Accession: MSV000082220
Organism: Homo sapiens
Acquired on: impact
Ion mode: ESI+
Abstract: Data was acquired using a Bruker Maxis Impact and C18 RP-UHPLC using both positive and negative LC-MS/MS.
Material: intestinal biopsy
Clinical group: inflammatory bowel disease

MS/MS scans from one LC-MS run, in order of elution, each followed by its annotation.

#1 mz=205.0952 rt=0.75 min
146.0585	100	C9H8NO+ (C2H5NO lost)
118.0639	99	C8H8N+ (piece *c1c[nH]c2ccccc12)
144.0792	56	C10H10N+ (CH3NO2 lost)
143.0712	47	C10H9N+•
132.0781	30
142.0630	27
188.0679	17
170.0587	16	C11H8NO+ (H2O + NH3 lost)
130.0637	14	C9H8N+ indolylmethyl (quinolinium)
159.0912	12	C10H11N2+ tryptophan immonium
115.0512	11
117.0578	10
147.0622	6
91.0530	6	C7H7+
119.0651	5
155.0580	5
116.0646	4
Neutral formula C11H12N2O2 ([M+H]+); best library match Tryptophan, SMILES NC(Cc1c[nH]c2ccccc12)C(=O)O. Class: Indoles and derivatives.

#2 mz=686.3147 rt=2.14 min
398.2390	100	C15H36N5O5S+
686.3167	55	precursor
244.1624	27
301.1856	23	C13H25N4O4+
399.2379	19
155.0800	7	C7H11N2O2+
400.2414	5
226.1521	5
147.1125	4	C6H15N2O2+
Ion C29H48N7O10S+, likely [M+H]+ of C29H47N7O10S; structure open. Class: Polypeptides.
Possible structures for C29H47N7O10S [M+H]+ (probability): CSCCC(NC(C)=O)C(=O)NC(CC(=O)O)C(=O)N1CCCC1C(=O)NCC(=O)N1CCCC1C(=O)NC(CCCCN)C(=O)O (in silico) 0.21 | none of these 0.79

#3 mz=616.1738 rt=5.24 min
616.1744	100	precursor
557.1600	28	C24H30BrN8O3+ (C2H2FN lost)
558.1636	12
614.1770	6
540.0032	3
555.1643	2
559.1664	2
498.1488	2
558.0153	1
C26H32BrFN9O3+ fits the precursor and fragments; [M+H]+ of C26H31BrFN9O3. Structure not assigned.

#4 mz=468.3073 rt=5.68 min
184.0712	100	C5H15NO4P+
104.1061	21	C5H14NO+
468.3121	18
185.0739	10
124.9977	10
450.2964	7	C22H45NO6P+ (H2O lost)
86.0964	5	C5H12N+
LPC 14:0, C22H46NO7P, [M+H]+; lysophosphatidylcholine by its class-specific fragments.

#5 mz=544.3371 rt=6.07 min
184.0717	100	C5H15NO4P+
104.1060	25	C5H14NO+
544.3379	20	precursor
185.0732	7
124.9988	6	C2H6O4P+
526.3254	6	C28H49NO6P+ (H2O lost)
86.0958	5	C5H12N+
483.2450	4
[M+H]+ of LPC 20:4, C28H50NO7P (rule-based lipid annotation).

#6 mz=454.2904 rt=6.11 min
313.2722	100	C19H37O3+
314.2768	22
282.2775	15	C18H36NO+
155.0093	5	C3H8O5P+
239.2342	5	C16H31O+
LPE 16:0, C21H44NO7P, [M+H]+; lysophosphatidylethanolamine by its class-specific fragments.

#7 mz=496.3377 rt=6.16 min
184.0717	100	C5H15NO4P+
104.1061	20	C5H14NO+
496.3376	19	precursor
124.9984	7	C2H6O4P+
185.0749	7
313.2716	6	C19H37O3+
478.3272	5	C24H49NO6P+ (H2O lost)
86.0960	4	C5H12N+
LPC 16:0, C24H50NO7P, [M+H]+; lysophosphatidylcholine by its class-specific fragments.

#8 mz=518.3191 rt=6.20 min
459.2452	100	C21H41NaO7P+ (C3H9N lost)
104.1063	31	C5H14NO+
460.2484	23
313.2713	23	C19H37O3+
184.0708	17
146.9812	14	C2H5NaO4P+
518.3190	11	precursor
478.3214	8
86.0961	4	C5H12N+
[M+Na]+ of C24H50NO7P. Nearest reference: LPC 16:0; the fit is partial. (lysophosphatidylcholine)

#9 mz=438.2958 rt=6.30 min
266.2825	100	C18H36N+
284.2929	23	C18H38NO+
267.2856	22
438.2965	7	precursor
155.0093	7	C3H8O5P+
364.2603	6
285.2965	5
C21H44NO6P, seen as [M+H]+: LPE O-16:1. Compound class: ether lysophosphatidylethanolamine.

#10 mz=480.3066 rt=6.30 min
339.2872	100	C21H39O3+
184.0716	30	C5H15NO4P+
340.2917	24
308.2913	19	C20H38NO+
104.1056	17	C5H14NO+
124.9974	8
181.0244	7	C5H10O5P+
265.2517	6	C18H33O+
155.0091	6	C3H8O5P+
240.0981	5	C8H19NO5P+
309.3004	4
421.2080	4
341.2948	4
Composition C23H47NO7P+; not identified further. Class: Glycerophospholipids.

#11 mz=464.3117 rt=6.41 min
292.2977	100	C20H38N+
310.3076	27	C20H40NO+
293.3001	20
464.3082	15	precursor
390.2744	10	C20H41NO4P+ (C3H6O2 lost)
311.3122	7
155.0087	7	C3H8O5P+
446.3049	4
Ion C23H47NO6P+, likely [M+H]+ of C23H46NO6P; structure open. Class: Glycerophospholipids.
Possible structures for C23H46NO6P [M+H]+ (probability): CCCCCC=CCC=CCCCCCCCCNCCOP(=O)(O)OCC(O)CO (in silico) 0.14 | none of these 0.86

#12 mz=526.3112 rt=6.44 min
341.3033	100	C21H41O3+
342.3063	22
184.0700	10
285.2771	8	C18H37O2+
267.2674	5	C18H35O+
523.3607	5
Composition C24H49NO9P+; not identified further. Class: Glycerophospholipids.

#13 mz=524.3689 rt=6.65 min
184.0717	100	C5H15NO4P+
104.1061	21	C5H14NO+
524.3690	21	precursor
124.9983	7	C2H6O4P+
185.0751	6
341.3033	5	C21H41O3+
506.3578	5	C26H53NO6P+ (H2O lost)
[M+H]+ of LPC 18:0, C26H54NO7P (rule-based lipid annotation).

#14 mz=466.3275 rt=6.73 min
294.3137	100	C20H40N+
295.3172	25
312.3257	19
466.3266	10	precursor
392.2914	8
155.0087	7	C3H8O5P+
313.3288	5
463.3019	5
448.3168	4	C23H47NO5P+ (H2O lost)
Ion C23H49NO6P+, likely [M+H]+ of C23H48NO6P; structure open. Class: Glycerophospholipids.
Possible structures for C23H48NO6P [M+H]+ (probability): CCCCCCCCC=CCCCCCCCCNCCOP(=O)(O)OCC(O)CO (in silico) 0.09 | none of these 0.91

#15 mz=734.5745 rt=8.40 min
554.5117	100	C34H68NO4+
282.2792	40
572.5228	37	C34H70NO5+
555.5154	35
300.2878	22	C18H38NO2+
536.5004	21	C34H66NO3+
573.5292	20
283.2784	16
264.2652	14
556.5211	10
537.5107	9
265.2538	8
272.2531	7
318.2981	7	C18H40NO3+
301.2879	5	C22H37+
Ion C40H80NO10+, likely [M+H]+ of C40H79NO10; structure open. Class: Sphingolipids.

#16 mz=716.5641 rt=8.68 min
264.2666	100	C18H34N+
518.4906	24	C34H64NO2+
252.2673	23	C17H34N+
265.2703	21
536.5009	17	C34H66NO3+
282.2784	13
519.4952	10
537.5037	8
506.4904	6	C33H64NO2+
698.5527	6	C40H76NO8+ (H2O lost)
272.2561	5	C16H34NO2+
253.2696	4
Ion C40H78NO9+, likely [M+H]+ of C40H77NO9; structure open. Class: Sphingolipids.

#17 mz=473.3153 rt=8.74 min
361.1913	100	C21H30O3P+
305.1282	64	C17H22O3P+
362.1935	33
417.2505	27	C25H38O3P+ (C4H8 lost)
249.0657	20	C13H14O3P+
306.1307	12
418.2540	8
Ion C29H46O3P+, likely [M+H]+ of C29H45O3P; structure open. Class: Benzene and substituted derivatives.
Possible structures for C29H45O3P [M+H]+ (probability): CC(C)(C)c1ccc(OP(C)(=O)Oc2ccc(C(C)(C)C)cc2C(C)(C)C)c(C(C)(C)C)c1 0.25 | bis(2,4-ditert-butylphenyl) methyl phosphite, COP(Oc1ccc(C(C)(C)C)cc1C(C)(C)C)Oc1ccc(C(C)(C)C)cc1C(C)(C)C 0.14 | Cc1cc(C(C)(C)C)c(OP(O)Oc2ccc(C(C)(C)C)cc2C(C)(C)C)c(C(C)(C)C)c1 0.11 | none of these 0.50

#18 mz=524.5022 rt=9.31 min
250.2512	100	C17H32N+
251.2541	21
268.2621	17	C17H34NO+
522.5911	13
238.2507	9	C16H32N+
264.2668	9	C18H34N+
Ion C33H66NO3+, likely [M+H]+ of C33H65NO3; structure open. Class: Sphingolipids.

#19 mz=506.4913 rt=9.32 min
250.2506	100	C17H32N+
251.2560	29
268.2618	20	C17H34NO+
238.2503	17	C16H32N+
264.2665	7	C18H34N+
252.2578	5
236.2345	4	C16H30N+
Ion C33H64NO2+, likely [M+H-H2O]+ of C33H65NO3; structure open. Class: Sphingolipids.

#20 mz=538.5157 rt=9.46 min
264.2665	100	C18H34N+
282.2770	24	C18H36NO+
265.2707	23
252.2675	14	C17H34N+
[M+H]+ of Cer 18:1;O2/16:0, C34H67NO3 (rule-based lipid annotation).

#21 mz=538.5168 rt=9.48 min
264.2670	100	C18H34N+
265.2703	21
282.2775	17	C18H36NO+
252.2668	12	C17H34N+
Lipid: Cer 18:1;O2/16:0 (C34H67NO3, [M+H]+).

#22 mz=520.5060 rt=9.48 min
264.2669	100	C18H34N+
265.2702	22
282.2773	17	C18H36NO+
252.2669	10	C17H34N+
Level 3: Cer 18:1;O2/16:0 | C34H67NO3 | [M+H-H2O]+.

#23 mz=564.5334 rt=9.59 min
264.2668	100	C18H34N+
262.2502	91	C18H32N+
562.5131	40
263.2534	26
280.2638	19
282.2783	19
561.5045	18
250.2510	16	C17H32N+
265.2687	15
252.2673	9	C17H34N+
546.5234	8
236.2317	7
310.3086	6	C20H40NO+
547.5375	4
[M+H]+ of Cer 36:2;O2, C36H69NO3 (rule-based lipid annotation).

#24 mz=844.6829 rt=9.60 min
664.6213	100	C42H82NO4+
665.6219	48
282.2781	39	C18H36NO+
682.6285	39	C42H84NO5+
683.6359	26
300.2856	23
646.6094	18	C42H80NO3+
264.2683	16
283.2812	13
841.6486	10
647.6165	9
424.3768	9	C26H50NO3+
666.6279	9
563.5146	7
562.5111	7
265.2506	6	C18H33O+
318.2981	6	C18H40NO3+
684.6431	6	C42H86NO5+
Ion C48H94NO10+, likely [M+H]+ of C48H93NO10; structure open. Class: Sphingolipids.

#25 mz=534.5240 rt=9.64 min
264.2674	100	C18H34N+
278.2820	27	C19H36N+
282.2794	25
265.2708	14
252.2672	10	C17H34N+
279.2878	8
266.2794	6
283.2812	6
Cer 18:1;O2/17:0, C35H69NO3, [M+H-H2O]+; ceramide by its class-specific fragments.

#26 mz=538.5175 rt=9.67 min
264.2668	100	C18H34N+
265.2696	33
282.2767	21	C18H36NO+
522.5218	17
284.2924	16	C18H38NO+
252.2678	15
256.2629	9
266.2828	8	C18H36N+
283.2787	5
523.5230	4
[M+H]+ of Cer 18:1;O2/16:0, C34H67NO3 (rule-based lipid annotation).

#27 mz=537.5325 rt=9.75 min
282.2772	100	C18H36NO+
264.2675	19	C18H34N+
283.2812	18
299.3043	17	C18H39N2O+
281.2933	12	C18H37N2+
Best ion formula, uncertain: C34H69N2O2+.
Possible structures for C34H68N2O2 [M+H]+ (probability): N-[2-(hexadecanoylamino)ethyl]hexadecanamide, CCCCCCCCCCCCCCCC(=O)NCCNC(=O)CCCCCCCCCCCCCCC 0.33 | N-(2-aminoethyl)-N-hexadecanoylhexadecanamide, CCCCCCCCCCCCCCCC(=O)N(CCN)C(=O)CCCCCCCCCCCCCCC 0.04 | none of these 0.63

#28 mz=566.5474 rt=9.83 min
264.2666	100	C18H34N+
265.2697	20
282.2768	18	C18H36NO+
252.2665	12	C17H34N+
283.2802	5
548.5347	4	C36H70NO2+ (H2O lost)
Fragments are those of a ceramide. Mass fits Cer 18:1;O2/18:0, C36H71NO3, as [M+H]+.

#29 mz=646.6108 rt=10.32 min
264.2671	100	C18H34N+
262.2506	79	C18H32N+
280.2622	17	C18H34NO+
265.2685	16
263.2544	16
282.2775	15	C18H36NO+
252.2680	14
628.5980	9	C42H78NO2+ (H2O lost)
250.2484	9
629.6036	5
Fragments are those of a ceramide. Mass fits Cer 42:3;O2, C42H79NO3, as [M+H]+.

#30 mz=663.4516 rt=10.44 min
495.2632	100	C30H40O4P+
551.3272	66
496.2659	37
607.3892	36	C38H56O4P+ (C4H8 lost)
552.3286	28
439.2013	26	C26H32O4P+
608.3920	14
663.4495	12	precursor
440.2041	9
383.1381	7	C22H24O4P+
497.2716	5
553.3304	4
[M+H]+ of Tris(2,4-di-tert-butylphenyl)phosphate (C42H63O4P); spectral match. CC(C)(C)c1ccc(OP(=O)(Oc2ccc(C(C)(C)C)cc2C(C)(C)C)Oc2ccc(C(C)(C)C)cc2C(C)(C)C)c(C(C)(C)C)c1. Compound class: Organic acids and derivatives / Organic phosphoric acids and derivatives.

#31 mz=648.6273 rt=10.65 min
264.2668	100	C18H34N+
265.2701	23
282.2763	19	C18H36NO+
252.2672	13	C17H34N+
630.6154	9	C42H80NO2+ (H2O lost)
262.2501	8	C18H32N+
631.6241	4
Head-group and chain ions give ceramide: Cer 18:1;O2/24:1, C42H81NO3, [M+H]+.
